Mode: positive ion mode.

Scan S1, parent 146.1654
55.9337 5
58.0638 5 C3H8N+ (loss of C4H12N2)
71.9113 2
72.0801 100 C4H10N+ (piece *CCCCN)
72.9361 4
75.0913 12 C3H11N2+ (loss of C4H9N)
84.0800 21
96.9612 1
97.9617 1
100.9544 1
104.9579 4
105.9530 4
112.1120 20
129.1375 15 C7H17N2+ (loss of NH3)
146.1644 28 C7H20N3+ (precursor)
ID: Neutral formula C7H19N3 ([M+H]+); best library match spermidine, SMILES NCCCCNCCCN. Compound class: Organic nitrogen compounds / Organonitrogen compounds. Eluted at 0.9 min.

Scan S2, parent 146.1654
43.0531 6
55.0533 8 C4H7+ (loss of C3H13N3)
58.0651 4 C3H8N+ (loss of C4H12N2)
72.0802 100 C4H10N+ (piece *CCCCN)
72.9362 6
84.0806 14
112.1121 16
ID: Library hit: spermidine; C7H19N3; [M+H]+; C(CN)CCNCCCN. Stereochemistry is not determined. Belongs to Organic nitrogen compounds > Organonitrogen compounds. Eluted at 0.9 min.

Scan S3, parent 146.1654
42.0319 41
44.0495 25 C2H6N+
51.9394 10
53.0383 45 C4H5+ (loss of C3H15N3)
55.0532 68 C4H7+ (loss of C3H13N3)
56.0497 6 C3H6N+ (loss of C4H14N2)
57.9022 8
58.0627 14
62.9271 10
72.0794 62 C4H10N+ (piece *CCCCN)
84.0792 100
127.1615 4
ID: Level 2: spermidine | C7H19N3 | [M+H]+ | NCCCCNCCCN. Belongs to Organonitrogen compounds. Eluted at 0.9 min.

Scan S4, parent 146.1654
41.0382 2
42.0338 27 C2H4N+
55.0536 88 C4H7+ (loss of C3H13N3)
56.9411 31
62.9283 25
67.0531 11 C5H7+ (loss of C2H13N3)
70.0647 12 C4H8N+ (loss of C3H12N2)
72.0797 100 C4H10N+ (loss of C3H10N2)
72.9369 11
83.9231 11
84.0813 29
90.9013 24
100.9519 27
104.9273 15
ID: C7H20N3+; most likely C7H19N3 as [M+H]+. No structure assigned. Class: Organonitrogen compounds. (p = 0.95). Eluted at 0.9 min.
Structure candidates for C7H19N3 [M+H]+, most likely first: spermidine, NCCCCNCCCN 0.30; other 0.70

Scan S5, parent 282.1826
55.0535 2
58.0654 2
72.0801 70 C4H10N+
84.0805 2
112.1121 7 C7H14N+
137.0233 29 C7H5O3+
194.0808 100 C10H12NO3+ (loss of C4H12N2)
195.0852 1
208.0960 4 C11H14NO3+ (loss of C3H10N2)
211.1086 2
225.1209 1
265.1551 16 C14H21N2O3+ (loss of NH3)
282.1832 6 C14H24N3O3+ (precursor)
ID: C14H24N3O3+; most likely C14H23N3O3 as [M+H]+. No structure assigned. Class: Benzene and substituted derivatives. (p = 1.00). Eluted at 0.9 min.

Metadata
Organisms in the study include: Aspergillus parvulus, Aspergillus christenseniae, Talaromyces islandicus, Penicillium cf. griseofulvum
Mass spectrometer: 6545 Q-TOF LC/MS
Data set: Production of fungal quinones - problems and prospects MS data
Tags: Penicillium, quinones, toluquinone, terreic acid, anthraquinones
